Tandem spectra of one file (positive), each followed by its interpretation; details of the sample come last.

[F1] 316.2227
{"MZ": [60.045,70.065,72.081,84.081,85.028,86.096,87.055,116.071,118.086,128.107,159.113,171.149,172.153,173.129,187.108,199.144,199.181,201.124], "i": [9,16,98,8,6,77,12,21,6,6,59,58,6,100,16,25,11,19], "ion": ["C2H6NO+","C4H8N+","C4H10N+","C5H10N+","C4H5O2+","C5H12N+","C3H7N2O+","C5H10NO2+","C5H12NO2+","C7H14NO+","C7H15N2O2+","C9H19N2O+","","C8H17N2O2+","C8H15N2O3+","C10H19N2O2+","C11H23N2O+","C9H17N2O3+"]}
C15H30N3O4+; most likely C15H29N3O4 as [M+H]+. No structure assigned. (p = 0.97). Elutes at 101 s.
Chance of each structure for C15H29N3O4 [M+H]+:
  CC(C)C(N)C(=O)NC(C(=O)NC(C(=O)O)C(C)C)C(C)C: 0.23
  something else: 0.77

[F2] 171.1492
{"MZ": [55.055,69.070,70.066,72.045,72.081,83.086,84.081,86.096,89.071,122.019,125.961,126.091,130.967,143.118,148.977,150.014,154.125,171.149], "i": [9,9,15,55,43,20,11,95,73,12,9,11,17,30,39,27,8,100], "ion": ["C4H7+","C5H9+","C4H8N+","C3H6NO+ (C6H13N lost)","C4H10N+ (C5H9NO lost)","C6H11+ (C3H8N2O lost)","C5H10N+ (C4H9NO lost)","C5H12N+ (C4H7NO lost)","C3H9N2O+ (C6H10 lost)","","","C7H12NO+ (C2H7N lost)","","C7H15N2O+ (C2H4 lost)","","","","precursor"]}
C9H19N2O+; most likely C9H18N2O as [M+H]+. No structure assigned. (p = 0.93). Elutes at 107 s.
Chance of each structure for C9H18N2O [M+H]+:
  3-Cyclohexyl-1,1-dimethylurea, CN(C)C(=O)NC1CCCCC1: 0.16
  something else: 0.84

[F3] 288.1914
{"MZ": [70.065,72.081,73.084,84.081,86.096,87.100,118.086,129.102,130.106,132.102,143.118,144.122,157.097,158.101,171.113,189.123], "i": [3,46,2,2,56,3,7,100,7,17,55,5,27,2,14,3], "ion": ["","C4H10N+","","","C5H12N+","","C5H12NO2+","C6H13N2O+","","C6H14NO2+","C7H15N2O+","","C7H13N2O2+","","C8H15N2O2+",""]}
C13H26N3O4+; most likely C13H25N3O4 as [M+H]+. No structure assigned. Class: Carboxylic acids and derivatives. (p = 0.97). Elutes at 109 s.
Chance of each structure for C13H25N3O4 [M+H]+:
  Gly-Val-Leu, CC(C)CC(NC(=O)C(NC(=O)CN)C(C)C)C(=O)O: 0.32
  Gly-Val-Ile, CCC(C)C(NC(=O)C(NC(=O)CN)C(C)C)C(=O)O: 0.07
  something else: 0.61

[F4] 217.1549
{"MZ": [55.055,70.065,72.081,73.085,74.060,84.081,86.096,110.071,118.088,120.081,144.081,146.118,147.122,157.136,217.155], "i": [5,5,100,5,2,2,28,3,4,2,2,34,3,4,5], "ion": ["C4H7+","C4H8N+","C4H10N+","","","","C5H12N+","","","","","C7H16NO2+ (C3H5NO lost)","","","precursor"]}
C10H21N2O3+; most likely C10H20N2O3 as [M+H]+. No structure assigned. Class: Carboxylic acids and derivatives. (p = 0.99). Elutes at 110 s.
Chance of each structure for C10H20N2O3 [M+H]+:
  Valylvaline, CC(C)C(N)C(=O)NC(C(=O)O)C(C)C: 0.17
  something else: 0.83

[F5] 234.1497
{"MZ": [59.050,70.065,72.081,74.060,84.081,86.096,110.071,120.081,129.102,148.076,150.091,176.107,188.107,192.138,193.142,216.138,217.142,234.149], "i": [7,6,4,4,5,14,3,3,4,21,4,22,5,26,4,25,5,100], "ion": ["C3H7O+","C4H8N+","C4H10N+","C3H8NO+","C5H10N+","C5H12N+","","C8H10N+","","C9H10NO+ (C5H10O lost)","C9H12NO+ (C5H8O lost)","C11H14NO+ (C3H6O lost)","C12H14NO+ (C2H6O lost)","C12H18NO+ (C2H2O lost)","","C14H18NO+ (H2O lost)","","precursor"]}
The ion is C14H20NO2+. (p = 1.00). Elutes at 114 s.

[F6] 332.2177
{"MZ": [70.065,72.081,74.060,86.097,87.100,116.071,120.081,133.032,141.102,142.123,157.134,173.129,187.144,188.071,201.124,215.139,219.134,263.139], "i": [28,27,21,100,8,11,9,7,7,13,13,26,33,12,14,25,26,7], "ion": ["C4H8N+","C4H10N+","C3H8NO+","C5H12N+","","C5H10NO2+","C8H10N+","","C7H13N2O+","C8H16NO+","C8H17N2O+","C8H17N2O2+","C9H19N2O2+","","C9H17N2O3+","C10H19N2O3+","C9H19N2O4+",""]}
C15H30N3O5+; most likely C15H29N3O5 as [M+H]+. No structure assigned. (p = 0.97). Elutes at 115 s.
Chance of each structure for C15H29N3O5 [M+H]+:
  Ile-Thr-Val, CCC(C)C(N)C(=O)NC(C(=O)NC(C(=O)O)C(C)C)C(C)O: 0.14
  something else: 0.86

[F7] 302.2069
{"MZ": [70.065,72.081,84.081,86.096,110.071,120.081,121.028,129.102,132.102,143.118,144.102,157.133,159.092,171.113,185.129,197.081,203.139,285.184], "i": [45,100,13,89,8,10,10,11,18,58,9,38,9,43,18,20,18,9], "ion": ["C4H8N+","C4H10N+","C5H10N+","C5H12N+","C5H8N3+","C8H10N+","C7H5O2+","C6H13N2O+","C6H14NO2+","C7H15N2O+","C7H14NO2+","C8H17N2O+","C10H11N2+","C8H15N2O2+","C9H17N2O2+","","C9H19N2O3+ (C5H9NO lost)",""]}
C14H28N3O4+; most likely C14H27N3O4 as [M+H]+. No structure assigned. (p = 0.98). Elutes at 116 s.
Chance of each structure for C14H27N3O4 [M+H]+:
  Ala-Ile-Val, CCC(C)C(NC(=O)C(C)N)C(=O)NC(C(=O)O)C(C)C: 0.08
  Ala-Val-Ile, CCC(C)C(NC(=O)C(NC(=O)C(C)N)C(C)C)C(=O)O: 0.07
  something else: 0.85

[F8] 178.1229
{"MZ": [58.066,70.066,84.081,88.022,91.054,94.066,105.070,119.049,119.087,120.054,120.081,133.103,136.078,137.061,138.055,160.078,162.055,178.123], "i": [20,4,6,7,13,45,6,50,3,5,6,5,7,4,6,4,6,100], "ion": ["C3H8N+","C4H8N+","C5H10N+ (C6H6O lost)","","C7H7+ (C4H9NO lost)","C6H8N+ (C5H8O lost)","C8H9+ (C3H7NO lost)","C8H7O+ (C3H9N lost)","","","C8H10N+ (C3H6O lost)","","","","","","","precursor"]}
C11H16NO+; most likely C11H15NO as [M+H]+. No structure assigned. (p = 0.93). Elutes at 125 s.
Chance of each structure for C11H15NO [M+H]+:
  N-(4-propan-2-ylphenyl)acetamide, CC(=O)Nc1ccc(C(C)C)cc1: 0.09
  3-methyl-N-phenylbutanamide, CC(C)CC(=O)Nc1ccccc1: 0.07
  4-methyl-N-propan-2-ylbenzamide, Cc1ccc(C(=O)NC(C)C)cc1: 0.04
  something else: 0.80

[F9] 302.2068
{"MZ": [69.070,70.065,72.081,75.055,84.081,86.096,87.100,120.081,129.102,132.102,143.118,144.122,171.113,172.116,189.124,256.190,285.112], "i": [3,8,5,6,3,100,6,9,6,16,88,7,23,2,6,2,2], "ion": ["","C4H8N+","C4H10N+","C2H7N2O+","","C5H12N+","","C8H10N+","C6H13N2O+","C6H14NO2+","C7H15N2O+","","C8H15N2O2+","","C8H17N2O3+","",""]}
C14H28N3O4+; most likely C14H27N3O4 as [M+H]+. No structure assigned. (p = 0.98). Elutes at 138 s.
Chance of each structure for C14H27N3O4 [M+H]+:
  Gly-Ile-Ile, CCC(C)C(NC(=O)C(NC(=O)CN)C(C)CC)C(=O)O: 0.17
  Gly-Leu-Ile, CCC(C)C(NC(=O)C(CC(C)C)NC(=O)CN)C(=O)O: 0.05
  Gly-Ile-Leu, CCC(C)C(NC(=O)CN)C(=O)NC(CC(C)C)C(=O)O: 0.04
  something else: 0.74

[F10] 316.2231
{"MZ": [69.070,70.065,72.081,84.044,86.096,87.100,109.101,120.081,132.102,157.133,158.137,185.129,188.071,203.139,205.097,234.148,235.152,245.186], "i": [3,8,4,2,100,4,8,6,6,50,5,19,17,3,13,12,2,2], "ion": ["","C4H8N+","C4H10N+","","C5H12N+","","C8H13+","C8H10N+","C6H14NO2+","C8H17N2O+","","C9H17N2O2+","","","","C14H20NO2+ (CH10N2O2 lost)","",""]}
C15H30N3O4+; most likely C15H29N3O4 as [M+H]+. No structure assigned. (p = 0.96). Elutes at 139 s.
Chance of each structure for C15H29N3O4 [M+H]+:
  Ala-Ile-Ile, CCC(C)C(NC(=O)C(NC(=O)C(C)N)C(C)CC)C(=O)O: 0.08
  Ala-Ile-Leu, CCC(C)C(NC(=O)C(C)N)C(=O)NC(CC(C)C)C(=O)O: 0.06
  Ala-Leu-Ile, CCC(C)C(NC(=O)C(CC(C)C)NC(=O)C(C)N)C(=O)O: 0.05
  Ala-Leu-Leu, CC(C)CC(NC(=O)C(CC(C)C)NC(=O)C(C)N)C(=O)O: 0.03
  something else: 0.78

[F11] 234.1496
{"MZ": [59.050,111.044,137.084,148.076,150.091,155.070,173.081,176.107,177.113,188.107,192.102,192.138,193.142,201.115,216.138,217.107,217.145,234.149], "i": [7,3,4,22,5,5,6,21,3,5,4,25,4,3,26,14,5,100], "ion": ["C3H7O+","C6H7O2+","C8H11NO+•","C9H10NO+ (C5H10O lost)","C9H12NO+ (C5H8O lost)","","","C11H14NO+ (C3H6O lost)","","C12H14NO+ (C2H6O lost)","C11H14NO2+ (C3H6 lost)","C12H18NO+ (C2H2O lost)","","C13H15NO+•","C14H18NO+ (H2O lost)","","C14H19NO+•","precursor"]}
The ion is C14H20NO2+. (p = 0.97). Elutes at 141 s.

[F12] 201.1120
{"MZ": [67.055,81.071,83.086,84.082,86.096,95.086,109.028,109.101,110.106,119.087,124.077,127.113,137.096,155.109,165.091,167.109,173.119,174.094], "i": [10,5,7,2,7,5,7,100,9,3,2,13,12,9,4,2,5,5], "ion": ["C5H7+","C6H9+","C6H11+","","","C7H11+","C6H5O2+ (C4H12O2 lost)","C8H13+ (C2H4O4 lost)","","","","","C9H13O+ (CH2O2 + H2O lost)","","C10H13O2+ (2 H2O lost)","","",""]}
The ion is C10H17O4+. (p = 1.00). Elutes at 148 s.
Chance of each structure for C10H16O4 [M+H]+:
  Camphoric acid, CC1(C(=O)O)CCC(C(=O)O)C1(C)C: 0.49
  alpha-Carboxy-delta-nonalactone, CCCCC1CCC(C(=O)O)C(=O)O1: 0.03
  something else: 0.48

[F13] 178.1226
{"MZ": [58.066,81.071,88.022,91.054,93.071,105.070,107.087,119.049,119.086,120.054,120.082,121.030,132.048,133.101,151.112,155.977,161.096,178.123], "i": [20,4,9,16,3,8,5,52,7,4,5,4,10,13,6,4,7,100], "ion": ["C3H8N+","C6H9+ (C5H7NO lost)","","C7H7+ (C4H9NO lost)","C7H9+ (C4H7NO lost)","C8H9+ (C3H7NO lost)","C8H11+ (C3H5NO lost)","C8H7O+ (C3H9N lost)","C9H11+ (C2H5NO lost)","","","","","C10H13+ (CH3NO lost)","C10H15O+ (HCN lost)","","C11H13O+ (NH3 lost)","precursor"]}
The ion is C11H16NO+. (p = 1.00). Elutes at 152 s.
Chance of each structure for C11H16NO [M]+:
  (2-formylphenyl)methyl-trimethylazanium, C[N+](C)(C)Cc1ccccc1C=O: 0.16
  trimethyl(phenacyl)azanium, C[N+](C)(C)CC(=O)c1ccccc1: 0.09
  (3-formylphenyl)methyl-trimethylazanium, C[N+](C)(C)Cc1cccc(C=O)c1: 0.06
  something else: 0.69

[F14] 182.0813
{"MZ": [81.070,93.070,95.085,113.964,119.086,121.101,123.044,123.117,131.974,136.076,137.079,138.091,140.070,141.959,155.975,159.969,164.070,165.074], "i": [2,3,3,23,2,2,3,2,11,87,10,3,3,3,2,5,100,11], "ion": ["","","","","","","","","","C8H10NO+ (CH2O2 lost)","","","","","","","C9H10NO2+ (H2O lost)",""]}
C9H12NO3+; most likely C9H11NO3 as [M+H]+. No structure assigned. (p = 0.90). Elutes at 159 s.

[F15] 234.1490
{"MZ": [91.054,93.071,95.086,107.086,109.102,119.086,133.101,134.106,151.112,175.076,179.109,188.110,201.115,202.118,215.131,216.138,217.141,234.153], "i": [3,3,2,4,4,3,9,3,6,6,4,7,71,11,2,100,18,16], "ion": ["","","","","","","C10H13+","","C10H15O+ (C4H5NO lost)","C11H11O2+ (C3H9N lost)","","","C13H15NO+•","","","C14H18NO+ (H2O lost)","",""]}
The ion is C14H20NO2+. (p = 0.92). Elutes at 165 s.

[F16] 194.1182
{"MZ": [58.066,67.055,81.070,93.070,95.087,105.071,107.050,107.087,121.103,124.076,131.087,133.101,135.044,135.117,136.049,147.119,149.096,194.118], "i": [14,4,8,8,4,5,4,6,4,7,4,8,50,6,5,5,7,100], "ion": ["C3H8N+","C5H7+","C6H9+","C7H9+","C7H11+ (C4H5NO2 lost)","C8H9+ (C3H7NO2 lost)","C7H7O+ (C4H9NO lost)","C8H11+ (C3H5NO2 lost)","","C7H10NO+ (C4H6O lost)","","C10H13+ (CH3NO2 lost)","C8H7O2+ (C3H9N lost)","C10H15+ (CHNO2 lost)","","","C10H13O+ (CH3NO lost)","precursor"]}
The ion is C11H16NO2+. (p = 1.00). Elutes at 171 s.
Chance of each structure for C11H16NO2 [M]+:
  (4-carboxyphenyl)methyl-trimethylazanium, C[N+](C)(C)Cc1ccc(C(=O)O)cc1: 0.30
  something else: 0.70

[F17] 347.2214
{"MZ": [81.070,105.070,107.085,133.101,145.101,147.117,157.101,159.117,161.132,173.132,251.179,265.194,283.204,311.199,312.203,329.210,330.214,347.221], "i": [22,18,23,17,29,27,18,47,23,19,21,26,18,73,19,100,27,29], "ion": ["C6H9+","C8H9+","C8H11+","C10H13+","C11H13+","C11H15+","C12H13+","C12H15+","C12H17+","C13H17+","C19H23+ (C2H8O4 lost)","C20H25+ (CH6O4 lost)","","C21H27O2+ (2 H2O lost)","","C21H29O3+ (H2O lost)","","precursor"]}
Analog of Digitoxigenin (CC12CCC(O)CC1CCC1C2CCC2(C)C(C3=CC(=O)OC3)CCC12O); mass difference -28.0313, -C2H4. Ion C21H31O4+, neutral C21H30O4. Treat the relationship as a lead only. Elutes at 177 s.

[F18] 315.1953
{"MZ": [81.070,95.085,107.086,133.065,133.101,145.103,148.076,159.119,215.179,233.117,251.179,253.195,269.189,297.184,298.193,299.205,299.241,315.195], "i": [84,26,42,26,60,30,61,67,87,28,60,31,26,100,28,62,42,93], "ion": ["C6H9+","C7H11+","C8H11+","C9H9O+","C10H13+","","","","C16H23+","C14H17O3+ (C6H10 lost)","C19H23+ (CH2O2 + H2O lost)","C19H25+ (CH2O3 lost)","C19H25O+ (CH2O2 lost)","C20H25O2+ (H2O lost)","C20H26O2+•","","","precursor"]}
The ion is C20H27O3+. (p = 1.00). Elutes at 190 s.

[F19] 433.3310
{"MZ": [69.070,81.070,86.096,95.085,99.080,107.086,109.101,121.101,145.101,147.117,159.117,253.195,255.210,271.205,359.258,415.321,416.324,433.332], "i": [14,23,14,12,22,14,100,12,18,15,12,12,17,31,14,46,17,54], "ion": ["C5H9+","C6H9+","","C7H11+","C6H11O+","C8H11+","C8H13+","C9H13+","C11H13+","C11H15+","C12H15+","","C19H27+","C19H27O+","C23H35O3+ (C4H10O lost)","C27H43O3+ (H2O lost)","","precursor"]}
Level 4: C27H45O4+. Elutes at 191 s.

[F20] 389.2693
{"MZ": [71.086,81.070,95.085,107.086,109.101,119.086,121.101,126.022,133.101,145.101,147.117,149.023,159.119,335.236,353.247,354.251,371.258,389.271], "i": [15,19,21,18,15,15,18,15,18,18,19,100,21,15,54,17,36,15], "ion": ["C5H11+","C6H9+","C7H11+","C8H11+","C8H13+","C9H11+","C9H13+","","C10H13+","C11H13+","C11H15+","C8H5O3+","","C24H31O+ (3 H2O lost)","C24H33O2+ (2 H2O lost)","","C24H35O3+ (H2O lost)","precursor"]}
The ion is C24H37O4+. May be an in-source fragment. (p = 1.00). Elutes at 194 s.

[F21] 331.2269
{"MZ": [81.070,93.070,95.085,107.085,109.101,121.101,126.022,133.101,135.117,145.101,147.117,149.133,159.117,161.132,175.148,313.214,315.200,331.226], "i": [65,35,66,65,59,59,59,39,46,35,69,52,44,67,35,70,35,100], "ion": ["C6H9+","C7H9+","C7H11+","C8H11+","C8H13+","C9H13+","","C10H13+","C10H15+","C11H13+","C11H15+","C11H17+","C12H15+","C12H17+","","C21H29O2+ (H2O lost)","","precursor"]}
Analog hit: terpestacin | CC1=CCC2(C)C(=O)C(O)=C(C(C)CO)C2CC=C(C)C(O)CCC(C)=CCC1 | [M+H-H2O]+ | delta -54.0470 | -C4H6. Ion formula C21H31O3+. Treat the relationship as a lead only. Elutes at 196 s.

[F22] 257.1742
{"MZ": [57.034,81.070,95.087,105.070,107.085,109.103,113.096,119.086,121.101,133.101,139.112,147.117,161.132,175.148,179.143,203.143,221.153,239.164], "i": [69,32,29,37,63,75,32,34,100,31,64,73,44,62,33,56,89,60], "ion": ["C3H5O+","C6H9+","C7H11+","C8H9+","C8H11+","","C7H13O+","C9H11+","C9H13+","C10H13+","C9H15O+","C11H15+","C12H17+ (C2H8O4 lost)","C13H19+ (CH6O4 lost)","C12H19O+ (C2H6O3 lost)","C14H19O+ (3 H2O lost)","C14H21O2+ (2 H2O lost)","C14H23O3+ (H2O lost)"]}
C14H25O4+; most likely C14H24O4 as [M+H]+. No structure assigned. (p = 0.92). Elutes at 210 s.

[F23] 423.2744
{"MZ": [81.070,95.086,107.086,145.101,159.117,211.148,225.167,255.150,323.236,333.221,351.232,352.236,353.247,369.242,370.244,371.257,387.253,405.264], "i": [21,28,19,19,19,38,18,27,24,22,100,32,36,93,28,29,43,47], "ion": ["C6H9+","C7H11+","C8H11+","C11H13+","C12H15+","C16H19+","","","C23H31O+","C24H29O+ (H10O5 lost)","C24H31O2+ (H8O4 lost)","","","C24H33O3+ (3 H2O lost)","","","C24H35O4+ (2 H2O lost)","C24H37O5+ (H2O lost)"]}
C24H39O6+; most likely C24H38O6 as [M+H]+. No structure assigned. Class: Steroids and steroid derivatives. (p = 0.94). Elutes at 210 s.
Chance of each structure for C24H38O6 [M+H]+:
  CC(CCC(=O)O)C1CCC2C3C(=O)C(O)C4CC(O)CCC4(C)C3CC(O)C12C: 0.17
  CC(CCC(=O)O)C1CCC2C3C(O)CC4CC(O)CCC4(C)C3C(=O)C(O)C12C: 0.11
  something else: 0.72

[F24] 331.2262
{"MZ": [81.070,93.070,95.086,107.086,109.101,119.086,121.101,126.022,131.087,133.103,135.117,147.117,149.132,161.132,177.091,195.102,313.215,315.237], "i": [57,27,44,34,33,24,38,32,24,33,40,38,28,65,100,24,41,24], "ion": ["C6H9+","C7H9+","C7H11+","C8H11+","C8H13+","C9H11+","C9H13+","","","","C10H15+","C11H15+","C11H17+","C12H17+","C11H13O2+","C11H15O3+","C21H29O2+ (H2O lost)",""]}
Level 3: related to the [M+H-H2O]+ ion of Androsterone, CC12CCC3C(CCC4CC(O)CCC43C)C1CCC2=O, with +C2H2O2 (+58.0055 Da). Ion formula C21H31O3+. The scaffold is a hypothesis. Elutes at 212 s.

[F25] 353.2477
{"MZ": [81.070,93.070,95.086,105.071,107.086,121.103,129.070,133.101,145.101,147.117,157.101,159.117,211.148,213.164,253.163,271.169,335.236,353.247], "i": [28,13,19,12,15,13,14,14,20,13,22,26,43,14,19,18,29,100], "ion": ["C6H9+","C7H9+","C7H11+","C8H9+","C8H11+","","C10H9+","C10H13+","C11H13+","C11H15+","C12H13+","C12H15+","C16H19+","C16H21+","","C18H23O2+ (C6H10 lost)","C24H31O+ (H2O lost)","precursor"]}
Tentative composition C24H33O2+. May be an in-source fragment. (p = 0.81). Elutes at 217 s.

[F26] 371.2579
{"MZ": [81.070,95.085,107.085,119.086,121.101,133.101,145.101,147.117,159.117,211.148,213.164,229.158,261.185,335.236,353.247,354.250,355.263,371.258], "i": [23,54,27,26,21,30,25,25,34,36,24,26,21,43,100,30,65,99], "ion": ["C6H9+","C7H11+","C8H11+","C9H11+","C9H13+","C10H13+","C11H13+","C11H15+","C12H15+","C16H19+","C16H21+","C16H21O+","C17H25O2+","C24H31O+ (2 H2O lost)","C24H33O2+ (H2O lost)","","","precursor"]}
The ion is C24H35O3+. Class: Steroids and steroid derivatives. May be an in-source fragment. (p = 1.00). Elutes at 217 s.

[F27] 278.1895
{"MZ": [58.066,84.081,91.054,92.057,105.070,106.073,117.070,118.073,155.085,178.078,179.085,191.086,192.089,205.101,218.109,233.132,234.135,278.190], "i": [4,9,36,3,30,3,28,3,8,3,3,14,3,6,6,40,10,100], "ion": ["C3H8N+ dimethyliminium","C5H10N+","C7H7+ benzyl/tropylium","","C8H9+","","C9H9+","","C12H11+","","C14H11+ (C6H13N lost)","C15H11+ (C5H13N lost)","","C16H13+ (*C=C1c2ccccc2CCc2ccccc21)","C17H14+•","C18H17+ (C2H7N lost)","","precursor"]}
Putatively Amitriptyline (C20H23N, [M+H]+): CN(C)CCC=C1c2ccccc2CCc2ccccc21. Class: Dibenzocycloheptenes. Elutes at 229 s.

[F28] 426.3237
{"MZ": [107.085,133.101,145.101,147.117,159.117,161.132,165.091,207.138,213.164,247.169,261.184,353.247,354.250,355.263,356.266,371.258,373.273,374.277], "i": [11,10,9,12,12,11,12,8,8,13,13,10,8,69,23,9,100,30], "ion": ["C8H11+","C10H13+","C11H13+","C11H15+","C12H15+","C12H17+","C10H13O2+","C13H19O2+","C16H21+","","","","","C24H35O2+ (H9NO3 lost)","","","C24H37O3+ (2 H2O + NH3 lost)",""]}
[M+NH4]+ of C24H40O5: cholic acid, CC(CCC(=O)O)C1CCC2C3C(O)CC4CC(O)CCC4(C)C3CC(O)C12C, or an isomer much like it. Class: Steroids and steroid derivatives. (p = 0.96). Elutes at 231 s.
Chance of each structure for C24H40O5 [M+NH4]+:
  cholic acid, CC(CCC(=O)O)C1CCC2C3C(O)CC4CC(O)CCC4(C)C3CC(O)C12C: 0.44
  Muricholic acid, CC(CCC(=O)O)C1CCC2C3C(O)C(O)C4CC(O)CCC4(C)C3CCC12C: 0.10
  CC(CCC(=O)O)C1C(O)CC2C3C(O)CC4CCCCC4(C)C3CC(O)C21C: 0.07
  CC(CCC(=O)O)C1CC(O)C2C3CCC4CC(O)CCC4(C)C3C(O)CC12C: 0.05
  1,3,12-Trihydroxycholan-24-oic acid, CC(CCC(=O)O)C1CCC2C3CCC4CC(O)CC(O)C4(C)C3CC(O)C12C: 0.04
  something else: 0.30

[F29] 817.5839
{"MZ": [107.085,121.101,133.101,145.101,147.117,159.117,161.132,211.148,213.164,231.174,247.169,259.169,261.184,337.252,355.263,356.266,373.274,374.277], "i": [7,4,6,5,8,8,8,6,6,5,11,4,11,6,64,17,100,28], "ion": ["C8H11+","C9H13+","C10H13+","C11H13+","C11H15+","C12H15+","C12H17+","C16H19+","C16H21+","C16H23O+","C16H23O2+","C17H23O2+","C17H25O2+","C24H33O+","C24H35O2+","","C24H37O3+",""]}
The ion is C48H81O10+. (p = 1.00). Elutes at 231 s.
Chance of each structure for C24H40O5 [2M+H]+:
  cholic acid, CC(CCC(=O)O)C1CCC2C3C(O)CC4CC(O)CCC4(C)C3CC(O)C12C: 0.30
  something else: 0.70

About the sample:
Organism: Mus musculus
MS platform: Q-Exactive
Preparation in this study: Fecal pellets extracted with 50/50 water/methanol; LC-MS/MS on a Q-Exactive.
Material: feces
Setting: On counter
Cage: 12
Latitude and longitude as deposited: 32.84 N, 117.26 W
Genotype: LDLR knockout
Medium: high-fat diet
Time: collection 7
Treatment: room air control
Dose: 4 weeks
Extract: 50/50 water/methanol
Dataset: Mouse Fecal Metabolites
Accession: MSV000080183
